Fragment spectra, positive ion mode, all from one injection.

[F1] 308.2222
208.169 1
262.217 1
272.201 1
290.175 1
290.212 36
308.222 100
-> Likely formula C18H29NO3 ([M+H]+, ion C18H30NO3+). It comes off at 490 s.
Candidates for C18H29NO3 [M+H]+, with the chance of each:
  O=C(O)CC1(CN2CC3(CCCCC3)CC2=O)CCCCC1 0.42
  1-hydroxy-12-(5-hydroxy-6-methylpyridin-2-yl)dodecan-6-one, Cc1nc(CCCCCCC(=O)CCCCCO)ccc1O 0.07
  none of these 0.51
Assigned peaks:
  290.212 C18H28NO2+ loss of H2O
  308.222 C18H30NO3+ precursor

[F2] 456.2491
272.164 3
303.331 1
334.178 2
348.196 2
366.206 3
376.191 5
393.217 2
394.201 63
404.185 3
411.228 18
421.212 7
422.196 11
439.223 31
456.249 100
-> Ion formula C25H34N3O5+; adduct and structure open. It comes off at 497 s.
Assigned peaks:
  272.164 C17H22NO2+
  366.206 C23H28NO3+ loss of C2H6N2O2
  376.191 C24H26NO3+ loss of CH8N2O2
  394.201 C24H28NO4+ loss of CH6N2O
  411.228 C24H31N2O4+ loss of CH3NO
  421.212 C25H29N2O4+ loss of H2O + NH3
  439.223 C25H31N2O5+ loss of NH3
  456.249 C25H34N3O5+ precursor

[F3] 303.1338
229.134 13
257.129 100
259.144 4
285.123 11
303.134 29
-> Likely formula C16H18N2O4 ([M+H]+, ion C16H19N2O4+). It comes off at 497 s.
Candidates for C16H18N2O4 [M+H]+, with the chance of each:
  C=CC1=C(C)C(=CC2=C(C)C(CCC(=O)O)C(=O)N2)NC1=O 0.10
  CCC1=C(C)C(=O)NC1=CC1=NC(=O)C(CCC(=O)O)=C1C (in silico) 0.07
  none of these 0.83
Assigned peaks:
  229.134 C14H17N2O+ loss of C2H2O3
  257.129 C15H17N2O2+ loss of CH2O2
  259.144 C15H19N2O2+ loss of CO2
  285.123 C16H17N2O3+ loss of H2O
  303.134 C16H19N2O4+ precursor

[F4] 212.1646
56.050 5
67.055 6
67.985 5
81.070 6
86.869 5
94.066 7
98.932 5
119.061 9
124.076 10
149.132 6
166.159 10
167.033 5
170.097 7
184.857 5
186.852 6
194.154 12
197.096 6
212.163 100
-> Ion formula C12H22NO2+; adduct and structure open. It comes off at 499 s.
Assigned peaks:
  56.050 C3H6N+
  67.055 C5H7+
  81.070 C6H9+
  94.066 C6H8N+
  124.076 C7H10NO+ loss of C5H12O
  149.132 C11H17+ loss of CH5NO2
  166.159 C11H20N+ loss of CH2O2
  194.154 C12H20NO+ loss of H2O
  212.163 C12H22NO2+ precursor

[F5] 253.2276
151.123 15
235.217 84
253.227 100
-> Likely formula C15H28N2O ([M+H]+, ion C15H29N2O+). It comes off at 500 s.
Assigned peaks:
  151.123 C9H15N2+
  235.217 C15H27N2+ loss of H2O
  253.227 C15H29N2O+ precursor

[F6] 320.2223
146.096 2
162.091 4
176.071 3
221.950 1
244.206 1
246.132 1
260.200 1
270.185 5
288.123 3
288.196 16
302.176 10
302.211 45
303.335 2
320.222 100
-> Likely formula C19H29NO3 ([M+H]+, ion C19H30NO3+). It comes off at 500 s.
Assigned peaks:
  162.091 C10H12NO+
  176.071 C10H10NO2+
  270.185 C18H24NO+ loss of CH6O2
  288.196 C18H26NO2+ loss of CH4O
  302.211 C19H28NO2+ loss of H2O
  320.222 C19H30NO3+ precursor

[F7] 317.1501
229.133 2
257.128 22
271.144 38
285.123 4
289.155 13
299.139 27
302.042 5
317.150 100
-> Likely formula C17H20N2O4 ([M+H]+, ion C17H21N2O4+). It comes off at 502 s.
Assigned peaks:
  229.133 C14H17N2O+ loss of C3H4O3
  257.128 C15H17N2O2+ loss of C2H4O2
  271.144 C16H19N2O2+ loss of CH2O2
  285.123 C16H17N2O3+ loss of CH4O
  289.155 C16H21N2O3+ loss of CO
  299.139 C17H19N2O3+ loss of H2O
  317.150 C17H21N2O4+ precursor

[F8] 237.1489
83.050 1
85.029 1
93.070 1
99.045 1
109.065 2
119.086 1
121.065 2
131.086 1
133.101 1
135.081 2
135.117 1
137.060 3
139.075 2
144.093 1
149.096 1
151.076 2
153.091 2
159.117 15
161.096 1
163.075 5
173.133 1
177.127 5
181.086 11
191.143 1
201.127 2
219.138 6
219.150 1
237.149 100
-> Ion formula C14H21O3+; adduct and structure open. It comes off at 504 s.
Assigned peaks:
  83.050 C5H7O+
  85.029 C4H5O2+
  93.070 C7H9+
  99.045 C5H7O2+
  109.065 C7H9O+
  119.086 C9H11+
  121.065 C8H9O+
  131.086 C10H11+
  133.101 C10H13+
  135.081 C9H11O+
  135.117 C10H15+
  137.060 C8H9O2+
  139.075 C8H11O2+ loss of C6H10O
  149.096 C10H13O+ loss of C4H8O2
  151.076 C9H11O2+ loss of C5H10O
  153.091 C9H13O2+ loss of C5H8O
  159.117 C12H15+ loss of C2H6O3
  161.096 C11H13O+ loss of C3H8O2
  163.075 C10H11O2+ loss of C4H10O
  173.133 C13H17+ loss of CH2O2 + H2O
  177.127 C12H17O+ loss of C2H4O2
  181.086 C10H13O3+ loss of C4H8
  191.143 C13H19O+ loss of CH2O2
  201.127 C14H17O+ loss of 2 H2O
  219.138 C14H19O2+ loss of H2O
  237.149 C14H21O3+ precursor

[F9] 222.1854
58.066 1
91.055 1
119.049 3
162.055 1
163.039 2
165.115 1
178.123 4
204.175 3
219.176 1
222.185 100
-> Ion formula C14H24NO+; adduct and structure open. It comes off at 507 s.
Assigned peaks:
  58.066 C3H8N+
  91.055 C7H7+
  119.049 C8H7O+
  165.115 C10H15NO+•
  178.123 C11H16NO+ loss of C3H8
  204.175 C14H22N+ loss of H2O
  222.185 C14H24NO+ precursor

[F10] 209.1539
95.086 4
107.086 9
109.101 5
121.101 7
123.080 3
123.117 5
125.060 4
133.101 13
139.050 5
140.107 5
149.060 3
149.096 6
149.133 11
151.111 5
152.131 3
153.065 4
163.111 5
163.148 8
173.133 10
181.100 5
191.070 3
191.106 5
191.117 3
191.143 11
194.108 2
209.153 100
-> Likely formula C13H20O2 ([M+H]+, ion C13H21O2+). It comes off at 511 s.
Candidates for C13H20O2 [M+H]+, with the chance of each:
  CC(=O)C=CC12OC1(C)CCCC2(C)C 0.40
  none of these 0.60
Assigned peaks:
  95.086 C7H11+
  107.086 C8H11+
  109.101 C8H13+
  121.101 C9H13+ loss of C4H8O2
  123.080 C8H11O+ loss of C5H10O
  123.117 C9H15+ loss of C4H6O2
  125.060 C7H9O2+ loss of C6H12
  133.101 C10H13+ loss of C3H8O2
  149.096 C10H13O+ loss of C3H8O
  149.133 C11H17+ loss of C2H4O2
  151.111 C10H15O+ loss of C3H6O
  163.148 C12H19+ loss of CH2O2
  173.133 C13H17+ loss of 2 H2O
  191.143 C13H19O+ loss of H2O
  209.153 C13H21O2+ precursor

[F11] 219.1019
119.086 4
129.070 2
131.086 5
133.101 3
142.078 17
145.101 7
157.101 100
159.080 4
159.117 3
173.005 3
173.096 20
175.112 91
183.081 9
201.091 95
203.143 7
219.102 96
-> Ion formula C13H15O3+; adduct and structure open. It comes off at 512 s.
Assigned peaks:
  131.086 C10H11+ loss of C3H4O3
  142.078 C11H10+•
  145.101 C11H13+ loss of C2H2O3
  157.101 C12H13+ loss of CH2O3
  159.080 C11H11O+ loss of C2H4O2
  173.096 C12H13O+ loss of CH2O2
  175.112 C12H15O+ loss of CO2
  183.081 C13H11O+ loss of 2 H2O
  201.091 C13H13O2+ loss of H2O
  219.102 C13H15O3+ precursor

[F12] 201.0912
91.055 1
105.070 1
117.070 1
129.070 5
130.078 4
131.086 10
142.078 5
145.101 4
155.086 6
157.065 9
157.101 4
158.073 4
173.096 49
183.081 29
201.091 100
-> Ion formula C13H13O2+; adduct and structure open. It comes off at 513 s.
Assigned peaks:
  129.070 C10H9+ loss of C3H4O2
  131.086 C10H11+ loss of C3H2O2
  145.101 C11H13+ loss of C2O2
  155.086 C12H11+ loss of CH2O2
  157.065 C11H9O+ loss of C2H4O
  157.101 C12H13+ loss of CO2
  173.096 C12H13O+ loss of CO
  183.081 C13H11O+ loss of H2O
  201.091 C13H13O2+ precursor

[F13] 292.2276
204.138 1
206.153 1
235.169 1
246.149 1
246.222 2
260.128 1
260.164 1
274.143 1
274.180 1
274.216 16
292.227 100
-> Ion formula C18H30NO2+; adduct and structure open. It comes off at 519 s.
Assigned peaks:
  246.222 C17H28N+ loss of CH2O2
  274.216 C18H28NO+ loss of H2O
  292.227 C18H30NO2+ precursor

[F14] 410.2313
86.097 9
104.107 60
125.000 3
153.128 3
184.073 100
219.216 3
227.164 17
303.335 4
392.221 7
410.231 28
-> Lipid: LPC 10:1 (C18H36NO7P, [M+H]+). It comes off at 529 s.
Assigned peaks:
  86.097 C5H12N+
  104.107 C5H14NO+
  184.073 C5H15NO4P+
  227.164 C13H23O3+
  392.221 C18H35NO6P+ loss of H2O
  410.231 C18H37NO7P+ precursor

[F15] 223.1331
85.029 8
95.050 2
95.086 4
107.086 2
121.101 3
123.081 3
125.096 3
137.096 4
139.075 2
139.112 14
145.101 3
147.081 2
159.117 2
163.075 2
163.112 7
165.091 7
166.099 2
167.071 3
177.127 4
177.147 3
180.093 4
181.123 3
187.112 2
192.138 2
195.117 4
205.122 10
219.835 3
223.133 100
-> Ion formula C13H19O3+; adduct and structure open. It comes off at 531 s.
Assigned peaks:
  85.029 C4H5O2+
  95.050 C6H7O+
  95.086 C7H11+
  107.086 C8H11+
  121.101 C9H13+
  123.081 C8H11O+
  125.096 C8H13O+ loss of C5H6O2
  137.096 C9H13O+ loss of C4H6O2
  139.075 C8H11O2+ loss of C5H8O
  139.112 C9H15O+ loss of C4H4O2
  145.101 C11H13+ loss of C2H6O3
  147.081 C10H11O+ loss of C3H8O2
  159.117 C12H15+ loss of CH2O2 + H2O
  163.075 C10H11O2+ loss of C3H8O
  163.112 C11H15O+ loss of C2H4O2
  165.091 C10H13O2+ loss of C3H6O
  166.099 C10H14O2+•
  167.071 C9H11O3+ loss of C4H8
  177.127 C12H17O+ loss of CH2O2
  181.123 C11H17O2+ loss of C2H2O
  187.112 C13H15O+ loss of 2 H2O
  205.122 C13H17O2+ loss of H2O
  223.133 C13H19O3+ precursor

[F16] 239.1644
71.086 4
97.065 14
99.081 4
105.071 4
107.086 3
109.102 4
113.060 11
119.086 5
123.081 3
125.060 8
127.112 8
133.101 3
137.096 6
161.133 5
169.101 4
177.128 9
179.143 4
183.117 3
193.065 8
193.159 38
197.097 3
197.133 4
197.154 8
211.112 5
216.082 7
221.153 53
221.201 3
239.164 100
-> Ion formula C14H23O3+; adduct and structure open. It comes off at 531 s.
Candidates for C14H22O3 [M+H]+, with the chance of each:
  3,4-Dimethyl-5-pentyl-2-furanpropanoic acid, CCCCCc1oc(CCC(=O)O)c(C)c1C 0.06
  none of these 0.94
Assigned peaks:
  71.086 C5H11+
  97.065 C6H9O+
  99.081 C6H11O+
  105.071 C8H9+
  107.086 C8H11+
  109.102 C8H13+
  113.060 C6H9O2+
  119.086 C9H11+
  123.081 C8H11O+
  125.060 C7H9O2+
  127.112 C8H15O+
  133.101 C10H13+
  137.096 C9H13O+
  161.133 C12H17+ loss of C2H6O3
  169.101 C13H13+ loss of CH10O3
  177.128 C12H17O+ loss of C2H6O2
  179.143 C12H19O+ loss of C2H4O2
  193.159 C13H21O+ loss of CH2O2
  197.154 C12H21O2+ loss of C2H2O
  221.153 C14H21O2+ loss of H2O
  239.164 C14H23O3+ precursor

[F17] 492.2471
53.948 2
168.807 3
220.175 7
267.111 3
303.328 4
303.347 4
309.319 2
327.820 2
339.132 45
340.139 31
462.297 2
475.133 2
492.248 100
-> Ion formula C26H35N3NaO5+; adduct and structure open. Another ion of the same compound would help confirm this. It comes off at 532 s.
Assigned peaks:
  267.111 C14H16N2NaO2+
  339.132 C17H20N2NaO4+
  340.139 C17H21N2NaO4+•
  492.248 C26H35N3NaO5+ precursor

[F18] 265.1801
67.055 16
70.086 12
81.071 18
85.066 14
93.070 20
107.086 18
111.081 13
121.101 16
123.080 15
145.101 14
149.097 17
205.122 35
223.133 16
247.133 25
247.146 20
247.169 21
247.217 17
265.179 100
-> Ion formula C16H25O3+; adduct and structure open. It comes off at 534 s.
Candidates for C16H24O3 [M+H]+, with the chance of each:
  dinor-OPDA, CCC=CCC1C(=O)C=CC1CCCCCC(=O)O 0.19
  none of these 0.81
Assigned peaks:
  67.055 C5H7+
  81.071 C6H9+
  85.066 C5H9O+
  93.070 C7H9+
  107.086 C8H11+
  111.081 C7H11O+
  121.101 C9H13+
  123.080 C8H11O+
  145.101 C11H13+
  149.097 C10H13O+
  205.122 C13H17O2+ loss of C3H8O
  223.133 C13H19O3+ loss of C3H6
  265.179 C16H25O3+ precursor

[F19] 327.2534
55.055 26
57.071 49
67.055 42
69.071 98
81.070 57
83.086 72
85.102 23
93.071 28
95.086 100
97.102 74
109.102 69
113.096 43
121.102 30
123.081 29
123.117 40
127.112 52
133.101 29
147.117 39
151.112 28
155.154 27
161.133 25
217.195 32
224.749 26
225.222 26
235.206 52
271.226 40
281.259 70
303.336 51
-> Ion formula C19H35O4+; adduct and structure open. It comes off at 536 s.
Assigned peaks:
  55.055 C4H7+
  57.071 C4H9+
  67.055 C5H7+
  69.071 C5H9+
  81.070 C6H9+
  83.086 C6H11+
  85.102 C6H13+
  93.071 C7H9+
  95.086 C7H11+
  97.102 C7H13+
  109.102 C8H13+
  113.096 C7H13O+
  121.102 C9H13+
  123.081 C8H11O+
  123.117 C9H15+
  127.112 C8H15O+
  133.101 C10H13+
  147.117 C11H15+
  151.112 C10H15O+
  161.133 C12H17+
  217.195 C16H25+
  225.222 C15H29O+
  235.206 C16H27O+ loss of C3H8O3

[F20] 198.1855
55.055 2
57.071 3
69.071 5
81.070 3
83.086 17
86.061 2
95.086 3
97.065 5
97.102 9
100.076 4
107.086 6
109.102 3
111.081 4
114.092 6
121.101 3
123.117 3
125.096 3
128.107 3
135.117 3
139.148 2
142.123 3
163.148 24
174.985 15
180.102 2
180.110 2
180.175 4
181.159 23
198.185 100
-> Ion formula C12H24NO+; adduct and structure open. It comes off at 541 s.
Assigned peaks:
  55.055 C4H7+
  57.071 C4H9+
  69.071 C5H9+
  81.070 C6H9+
  83.086 C6H11+
  86.061 C4H8NO+
  95.086 C7H11+
  97.065 C6H9O+
  97.102 C7H13+
  100.076 C5H10NO+ loss of C7H14
  107.086 C8H11+ loss of C4H13NO
  109.102 C8H13+ loss of C4H11NO
  111.081 C7H11O+ loss of C5H13N
  114.092 C6H12NO+ loss of C6H12
  121.101 C9H13+ loss of C3H11NO
  123.117 C9H15+ loss of C3H9NO
  125.096 C8H13O+ loss of C4H11N
  128.107 C7H14NO+ loss of C5H10
  135.117 C10H15+ loss of C2H9NO
  139.148 C10H19+ loss of C2H5NO
  142.123 C8H16NO+ loss of C4H8
  163.148 C12H19+ loss of H2O + NH3
  180.175 C12H22N+ loss of H2O
  181.159 C12H21O+ loss of NH3
  198.185 C12H24NO+ precursor

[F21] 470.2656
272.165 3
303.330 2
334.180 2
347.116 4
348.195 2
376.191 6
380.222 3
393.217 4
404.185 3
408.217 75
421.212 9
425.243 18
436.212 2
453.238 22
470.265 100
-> Ion formula C26H36N3O5+; adduct and structure open. It comes off at 542 s.
Assigned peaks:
  272.165 C17H22NO2+
  376.191 C24H26NO3+ loss of C2H10N2O2
  393.217 C24H29N2O3+ loss of C2H7NO2
  408.217 C25H30NO4+ loss of CH6N2O
  421.212 C25H29N2O4+ loss of CH7NO
  425.243 C25H33N2O4+ loss of CH3NO
  453.238 C26H33N2O5+ loss of NH3
  470.265 C26H36N3O5+ precursor

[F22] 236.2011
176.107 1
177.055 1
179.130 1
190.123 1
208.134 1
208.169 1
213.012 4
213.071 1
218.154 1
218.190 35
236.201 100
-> Ion formula C15H26NO+; adduct and structure open. It comes off at 543 s.
Assigned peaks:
  218.190 C15H24N+ loss of H2O
  236.201 C15H26NO+ precursor

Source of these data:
Listed for the study as a whole: Synechococcus, environmental samples
MS platform: Orbitrap QExactive HF
Preparation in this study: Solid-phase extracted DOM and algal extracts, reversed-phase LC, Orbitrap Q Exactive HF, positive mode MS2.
Run details: material: algal extract
Dataset: DOM Interlab-LCMS 2021 - lab15
Accession: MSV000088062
